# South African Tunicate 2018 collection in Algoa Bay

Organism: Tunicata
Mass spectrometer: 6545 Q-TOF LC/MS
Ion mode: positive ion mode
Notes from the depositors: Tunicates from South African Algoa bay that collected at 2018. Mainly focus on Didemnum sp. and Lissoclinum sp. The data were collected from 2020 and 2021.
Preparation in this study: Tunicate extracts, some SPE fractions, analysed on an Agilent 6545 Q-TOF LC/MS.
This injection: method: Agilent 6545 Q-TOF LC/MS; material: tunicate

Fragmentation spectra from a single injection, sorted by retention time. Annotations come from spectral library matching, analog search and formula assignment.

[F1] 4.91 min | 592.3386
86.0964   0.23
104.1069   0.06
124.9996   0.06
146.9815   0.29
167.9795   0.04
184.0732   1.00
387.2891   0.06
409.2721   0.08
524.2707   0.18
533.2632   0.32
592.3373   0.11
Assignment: Ion formula C30H52NNaO7P+; adduct and structure open. Likely class: Glycerophospholipids.
Peak formulas, by exact mass: 86.0964: C5H12N+; 104.1069: C5H14NO+; 146.9815: C2H5NaO4P+; 387.2891: C25H39O3+; 533.2632: C27H43NaO7P+ loss of C3H9N; 592.3373: precursor

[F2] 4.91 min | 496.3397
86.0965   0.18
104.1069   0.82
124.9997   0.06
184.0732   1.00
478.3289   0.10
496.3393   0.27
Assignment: Fragments are those of a lysophosphatidylcholine. Mass fits LPC 16:0, C24H50NO7P, as [M+H]+.
Peak formulas, by exact mass: 86.0965: C5H12N+; 104.1069: C5H14NO+; 124.9997: C2H6O4P+; 478.3289: C24H49NO6P+ loss of H2O; 496.3393: precursor

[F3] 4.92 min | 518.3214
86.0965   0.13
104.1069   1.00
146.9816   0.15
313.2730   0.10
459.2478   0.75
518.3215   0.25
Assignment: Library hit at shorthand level: LPC 16:0 | C24H50NO7P | [M+Na]+. (lysophosphatidylcholine).
Peak formulas, by exact mass: 86.0965: C5H12N+; 104.1069: C5H14NO+; 146.9816: C2H5NaO4P+; 313.2730: C19H37O3+; 459.2478: C21H41NaO7P+ loss of C3H9N; 518.3215: precursor

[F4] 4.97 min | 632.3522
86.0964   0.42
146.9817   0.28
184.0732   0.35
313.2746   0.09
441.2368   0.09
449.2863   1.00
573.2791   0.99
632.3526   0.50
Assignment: C29H56NO10P, [M+Na]+: PC 21:1;O2 or an isomer (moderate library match). Belongs to phosphatidylcholine.
Peak formulas, by exact mass: 86.0964: C5H12N+; 146.9817: C2H5NaO4P+; 449.2863: C24H42NaO6+ loss of C5H14NO4P; 573.2791: C26H47NaO10P+ loss of C3H9N; 632.3526: precursor

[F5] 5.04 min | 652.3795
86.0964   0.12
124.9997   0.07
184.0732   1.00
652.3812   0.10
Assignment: Tentative composition C31H59NO11P+.
Peak formulas, by exact mass: 86.0964: C5H12N+; 124.9997: C2H6O4P+; 652.3812: precursor

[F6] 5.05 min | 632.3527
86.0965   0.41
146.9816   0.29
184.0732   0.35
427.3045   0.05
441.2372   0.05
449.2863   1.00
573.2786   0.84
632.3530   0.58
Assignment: C29H56NO10P, [M+Na]+: PC 21:1;O2 or an isomer (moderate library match). Belongs to phosphatidylcholine.
Peak formulas, by exact mass: 86.0965: C5H12N+; 146.9816: C2H5NaO4P+; 449.2863: C24H42NaO6+ loss of C5H14NO4P; 573.2786: C26H47NaO10P+ loss of C3H9N; 632.3530: precursor

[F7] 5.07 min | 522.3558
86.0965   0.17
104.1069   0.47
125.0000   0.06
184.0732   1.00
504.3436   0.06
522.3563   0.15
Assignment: LPC 18:1, C26H52NO7P, [M+H]+; lysophosphatidylcholine by its class-specific fragments.
Peak formulas, by exact mass: 86.0965: C5H12N+; 104.1069: C5H14NO+; 125.0000: C2H6O4P+; 504.3436: C26H51NO6P+ loss of H2O; 522.3563: precursor

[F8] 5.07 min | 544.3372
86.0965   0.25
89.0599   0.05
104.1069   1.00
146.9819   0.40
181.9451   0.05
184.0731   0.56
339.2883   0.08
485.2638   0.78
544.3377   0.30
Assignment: [M+Na]+ of C26H52NO7P. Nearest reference: LPC 18:1; the fit is partial. Class: lysophosphatidylcholine.
Peak formulas, by exact mass: 86.0965: C5H12N+; 104.1069: C5H14NO+; 146.9819: C2H5NaO4P+; 485.2638: C23H43NaO7P+ loss of C3H9N; 544.3377: precursor

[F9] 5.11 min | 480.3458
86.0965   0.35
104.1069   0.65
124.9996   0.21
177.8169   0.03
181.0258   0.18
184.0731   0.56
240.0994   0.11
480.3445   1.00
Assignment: C24H51NO6P+; most likely C24H50NO6P as [M+H]+. No structure assigned. Likely class: Glycerophospholipids.
Peak formulas, by exact mass: 86.0965: C5H12N+; 104.1069: C5H14NO+; 124.9996: C2H6O4P+; 181.0258: C5H10O5P+; 240.0994: C8H19NO5P+; 480.3445: precursor

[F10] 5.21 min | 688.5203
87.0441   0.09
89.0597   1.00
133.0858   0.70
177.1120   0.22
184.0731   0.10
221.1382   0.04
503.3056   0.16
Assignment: Level 3: related to the [M+NH4]+ ion of Polidocanol, CCCCCCCCCCCCOCCOCCOCCOCCOCCOCCOCCOCCOCCO, with +C4H8O2 (+88.0524 Da). So [M+NH4]+ of C34H70O12. The link is tentative.
Peak formulas, by exact mass: 87.0441: C4H7O2+; 89.0597: C4H9O2+; 133.0858: C6H13O3+; 177.1120: C8H17O4+; 221.1382: C10H21O5+; 503.3056: C22H47O12+ loss of C12H27N

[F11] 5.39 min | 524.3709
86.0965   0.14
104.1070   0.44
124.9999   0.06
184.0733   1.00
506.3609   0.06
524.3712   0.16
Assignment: Lipid: LPC 18:0 (C26H54NO7P, [M+H]+).
Peak formulas, by exact mass: 86.0965: C5H12N+; 104.1070: C5H14NO+; 124.9999: C2H6O4P+; 506.3609: C26H53NO6P+ loss of H2O; 524.3712: precursor

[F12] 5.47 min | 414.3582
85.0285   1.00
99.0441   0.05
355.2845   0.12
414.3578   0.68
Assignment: [M+H]+ of CAR 17:0, C24H47NO4 (rule-based lipid annotation).
Peak formulas, by exact mass: 85.0285: C4H5O2+; 99.0441: C5H7O2+; 355.2845: C21H39O4+ loss of C3H9N; 414.3578: precursor

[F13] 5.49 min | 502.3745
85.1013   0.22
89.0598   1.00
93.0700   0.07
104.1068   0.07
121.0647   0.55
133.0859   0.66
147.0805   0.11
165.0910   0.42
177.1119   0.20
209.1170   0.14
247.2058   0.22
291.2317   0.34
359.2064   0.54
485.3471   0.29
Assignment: Ion formula C27H52NO7+; adduct and structure open. Likely class: Benzene and substituted derivatives.
Peak formulas, by exact mass: 85.1013: C6H13+; 93.0700: C7H9+; 121.0647: C8H9O+; 147.0805: C10H11O+; 165.0910: C10H13O2+; 209.1170: C12H17O3+; 247.2058: C17H27O+; 359.2064: C18H31O7+ loss of C9H21N; 485.3471: C27H49O7+ loss of NH3

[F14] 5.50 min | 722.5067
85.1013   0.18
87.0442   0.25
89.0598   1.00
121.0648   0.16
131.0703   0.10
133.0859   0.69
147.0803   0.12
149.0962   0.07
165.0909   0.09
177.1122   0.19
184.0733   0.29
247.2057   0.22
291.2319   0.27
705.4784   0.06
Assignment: Level 3: related to the [M+NH4]+ ion of Nonoxynol-9, CCCCCCCCCc1ccc(OCCOCCOCCOCCOCCOCCOCCOCCOCCO)cc1, with +C4H8O2 (+88.0524 Da). That gives C37H68O12 ([M+NH4]+). The link is tentative.
Peak formulas, by exact mass: 85.1013: C6H13+; 87.0442: C4H7O2+; 89.0598: C4H9O2+; 121.0648: C8H9O+; 131.0703: C6H11O3+; 133.0859: C6H13O3+; 147.0803: C10H11O+; 149.0962: C10H13O+; 165.0909: C10H13O2+; 177.1122: C8H17O4+; 247.2057: C17H27O+; 291.2319: C19H31O2+; 705.4784: C37H69O12+ loss of NH3

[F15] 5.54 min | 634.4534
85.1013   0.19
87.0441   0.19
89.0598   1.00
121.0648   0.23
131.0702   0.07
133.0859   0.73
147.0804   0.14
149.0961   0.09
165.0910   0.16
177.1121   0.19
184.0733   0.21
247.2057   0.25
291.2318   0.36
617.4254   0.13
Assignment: Nonoxynol-9, C33H60O10, [M+NH4]+, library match (level 2). SMILES CCCCCCCCCc1ccc(OCCOCCOCCOCCOCCOCCOCCOCCOCCO)cc1. Belongs to Benzenoids > Phenol ethers.
Peak formulas, by exact mass: 85.1013: C6H13+ (*CCCCCC); 87.0441: C4H7O2+; 89.0598: C4H9O2+ (*CCOCCO); 121.0648: C8H9O+; 131.0702: C6H11O3+; 133.0859: C6H13O3+ (*CCOCCOCCO); 147.0804: C10H11O+; 149.0961: C10H13O+; 165.0910: C10H13O2+; 177.1121: C8H17O4+ (*CCOCCOCCOCCO); 247.2057: C17H27O+ (*CCOc1ccc(CCCCCCCCC)cc1); 291.2318: C19H31O2+ (*CCOCCOc1ccc(CCCCCCCCC)cc1); 617.4254: C33H61O10+ loss of NH3

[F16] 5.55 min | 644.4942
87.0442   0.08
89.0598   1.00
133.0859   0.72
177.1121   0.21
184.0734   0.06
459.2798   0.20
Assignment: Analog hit: Polidocanol | CCCCCCCCCCCCOCCOCCOCCOCCOCCOCCOCCOCCOCCO | [M+NH4]+ | delta +44.0262 | +C2H4O. Ion C32H70NO11+, neutral C32H66O11. The link is tentative.
Peak formulas, by exact mass: 87.0442: C4H7O2+; 89.0598: C4H9O2+; 133.0859: C6H13O3+; 177.1121: C8H17O4+; 459.2798: C20H43O11+ loss of C12H27N

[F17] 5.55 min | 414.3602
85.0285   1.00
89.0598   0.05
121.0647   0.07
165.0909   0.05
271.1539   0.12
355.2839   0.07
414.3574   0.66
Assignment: Ion formula C24H48NO4+; adduct and structure open. Likely class: Fatty Acyls.
Peak formulas, by exact mass: 85.0285: C4H5O2+; 121.0647: C8H9O+; 165.0909: C10H13O2+; 355.2839: C21H39O4+ loss of C3H9N; 414.3574: precursor

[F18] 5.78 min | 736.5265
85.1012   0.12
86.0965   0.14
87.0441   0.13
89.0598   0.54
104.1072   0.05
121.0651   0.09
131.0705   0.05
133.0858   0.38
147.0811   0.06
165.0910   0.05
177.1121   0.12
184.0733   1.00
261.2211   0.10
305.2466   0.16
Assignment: ether phosphatidylcholine; PC O-34:6; C42H74NO7P; [M+H]+. Sum composition; the individual chains are not resolved.
Peak formulas, by exact mass: 85.1012: C6H13+; 86.0965: C5H12N+; 87.0441: C4H7O2+; 104.1072: C5H14NO+; 121.0651: C8H9O+; 131.0705: C6H11O3+; 147.0811: C10H11O+; 165.0910: C10H13O2+; 261.2211: C18H29O+; 305.2466: C20H33O2+

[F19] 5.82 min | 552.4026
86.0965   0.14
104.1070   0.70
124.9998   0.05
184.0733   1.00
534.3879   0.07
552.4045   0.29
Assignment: Fragments are those of a lysophosphatidylcholine. Mass fits LPC 20:0, C28H58NO7P, as [M+H]+.
Peak formulas, by exact mass: 86.0965: C5H12N+; 104.1070: C5H14NO+; 124.9998: C2H6O4P+; 552.4045: precursor

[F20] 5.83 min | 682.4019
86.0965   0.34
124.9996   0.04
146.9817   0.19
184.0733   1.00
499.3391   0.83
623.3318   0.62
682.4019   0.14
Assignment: Ion formula C34H62NNaO9P+; adduct and structure open. Likely class: Glycerophospholipids.
Peak formulas, by exact mass: 86.0965: C5H12N+; 146.9817: C2H5NaO4P+; 623.3318: C31H53NaO9P+ loss of C3H9N; 682.4019: precursor

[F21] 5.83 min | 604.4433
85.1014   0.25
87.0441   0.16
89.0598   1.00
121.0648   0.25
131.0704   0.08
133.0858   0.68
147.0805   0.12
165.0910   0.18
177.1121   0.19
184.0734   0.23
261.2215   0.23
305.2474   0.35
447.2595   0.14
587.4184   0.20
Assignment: Ion formula C32H62NO9+; adduct and structure open. Likely class: Phenol ethers.
Peak formulas, by exact mass: 85.1014: C6H13+; 87.0441: C4H7O2+; 121.0648: C8H9O+; 131.0704: C6H11O3+; 147.0805: C10H11O+; 165.0910: C10H13O2+; 261.2215: C18H29O+; 305.2474: C20H33O2+; 447.2595: C22H39O9+ loss of C10H23N

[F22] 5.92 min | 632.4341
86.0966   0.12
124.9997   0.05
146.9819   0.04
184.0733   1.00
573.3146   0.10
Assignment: No confident match or formula.

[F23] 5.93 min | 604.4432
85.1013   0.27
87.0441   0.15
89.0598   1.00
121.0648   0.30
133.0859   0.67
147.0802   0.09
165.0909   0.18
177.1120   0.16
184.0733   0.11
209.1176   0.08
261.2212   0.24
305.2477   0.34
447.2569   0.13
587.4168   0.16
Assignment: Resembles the [M+NH4]+ spectrum of Nonoxynol-9 (CCCCCCCCCc1ccc(OCCOCCOCCOCCOCCOCCOCCOCCOCCO)cc1, m/z 634.4525); the precursor differs by -CH2O. Formula C32H58O9, [M+NH4]+. Treat the relationship as a lead only.
Peak formulas, by exact mass: 85.1013: C6H13+; 87.0441: C4H7O2+; 121.0648: C8H9O+; 147.0802: C10H11O+; 165.0909: C10H13O2+; 209.1176: C12H17O3+; 261.2212: C18H29O+; 305.2477: C20H33O2+; 587.4168: C32H59O9+ loss of NH3

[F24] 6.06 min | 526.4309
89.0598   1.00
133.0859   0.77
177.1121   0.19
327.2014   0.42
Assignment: C27H60NO8+; most likely C27H56O8 as [M+NH4]+. No structure assigned. Likely class: Organooxygen compounds.
Candidates for C27H56O8 [M+NH4]+, with the chance of each: 19% CCCCCCCCCCCCCOCCOCCOCCOCCOCCOCCOCCO; 10% CCCCCCCCCCCC(C)OCCOCCOCCOCCOCCOCCOCCO (in silico); 71% other
Peak formulas, by exact mass: 327.2014: C14H31O8+ loss of C13H29N

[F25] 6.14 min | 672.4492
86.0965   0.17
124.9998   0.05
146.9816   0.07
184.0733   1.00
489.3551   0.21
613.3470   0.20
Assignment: No confident match or formula.

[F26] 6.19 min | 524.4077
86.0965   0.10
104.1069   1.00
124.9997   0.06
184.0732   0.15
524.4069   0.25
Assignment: Ion formula C27H59NO6P+; adduct and structure open. Likely class: Glycerophospholipids.
Peak formulas, by exact mass: 86.0965: C5H12N+; 104.1069: C5H14NO+; 124.9997: C2H6O4P+; 524.4069: precursor

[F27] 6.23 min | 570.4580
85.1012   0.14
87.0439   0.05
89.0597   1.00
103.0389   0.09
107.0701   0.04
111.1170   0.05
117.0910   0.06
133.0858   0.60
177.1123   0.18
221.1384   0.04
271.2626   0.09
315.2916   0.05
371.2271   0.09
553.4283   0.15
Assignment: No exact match. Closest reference: Polidocanol, CCCCCCCCCCCCOCCOCCOCCOCCOCCOCCOCCOCCOCCO ([M+NH4]+ 600.4681), shifted by -30.0106 (-CH2O). Ion C29H64NO9+, neutral C29H60O9. The scaffold is a hypothesis.
Peak formulas, by exact mass: 85.1012: C6H13+; 87.0439: C4H7O2+; 89.0597: C4H9O2+; 107.0701: C4H11O3+; 111.1170: C8H15+; 117.0910: C6H13O2+; 133.0858: C6H13O3+; 177.1123: C8H17O4+; 221.1384: C10H21O5+; 271.2626: C17H35O2+; 371.2271: C16H35O9+ loss of C13H29N

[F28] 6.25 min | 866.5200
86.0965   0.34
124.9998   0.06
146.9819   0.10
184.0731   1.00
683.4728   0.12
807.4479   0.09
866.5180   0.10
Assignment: Unassigned.

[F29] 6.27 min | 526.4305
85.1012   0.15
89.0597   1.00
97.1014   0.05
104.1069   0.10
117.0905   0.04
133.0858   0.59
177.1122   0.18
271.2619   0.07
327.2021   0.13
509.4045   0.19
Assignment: C27H60NO8+; most likely C27H56O8 as [M+NH4]+. No structure assigned. Likely class: Organooxygen compounds.
Candidates for C27H56O8 [M+NH4]+, with the chance of each: 19% CCCCCCCCCCCCCOCCOCCOCCOCCOCCOCCOCCO; 10% CCCCCCCCCCCC(C)OCCOCCOCCOCCOCCOCCOCCO (in silico); 71% other
Peak formulas, by exact mass: 85.1012: C6H13+; 97.1014: C7H13+; 117.0905: C6H13O2+; 327.2021: C14H31O8+ loss of C13H29N; 509.4045: C27H57O8+ loss of NH3

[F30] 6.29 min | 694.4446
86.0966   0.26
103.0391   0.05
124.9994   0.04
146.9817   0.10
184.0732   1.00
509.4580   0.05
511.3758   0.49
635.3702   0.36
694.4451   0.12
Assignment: Ion formula C36H66NNaO8P+; adduct and structure open. Likely class: Glycerophospholipids.
Peak formulas, by exact mass: 86.0966: C5H12N+; 103.0391: C4H7O3+; 146.9817: C2H5NaO4P+; 509.4580: C32H61O4+ loss of C4H5NNaO4P; 635.3702: C33H57NaO8P+ loss of C3H9N; 694.4451: precursor

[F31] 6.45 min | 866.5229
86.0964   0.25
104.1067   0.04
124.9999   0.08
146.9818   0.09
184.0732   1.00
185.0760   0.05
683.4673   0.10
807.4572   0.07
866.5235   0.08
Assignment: No annotation.

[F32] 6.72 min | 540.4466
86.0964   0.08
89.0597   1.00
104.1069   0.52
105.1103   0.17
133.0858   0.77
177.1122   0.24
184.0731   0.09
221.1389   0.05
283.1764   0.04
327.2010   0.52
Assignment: Ion formula C28H62NO8+; adduct and structure open. Likely class: Organooxygen compounds.
Peak formulas, by exact mass: 327.2010: C14H31O8+

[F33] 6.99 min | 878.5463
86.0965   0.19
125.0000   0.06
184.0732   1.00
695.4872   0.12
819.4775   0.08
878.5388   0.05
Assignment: No confident match or formula.
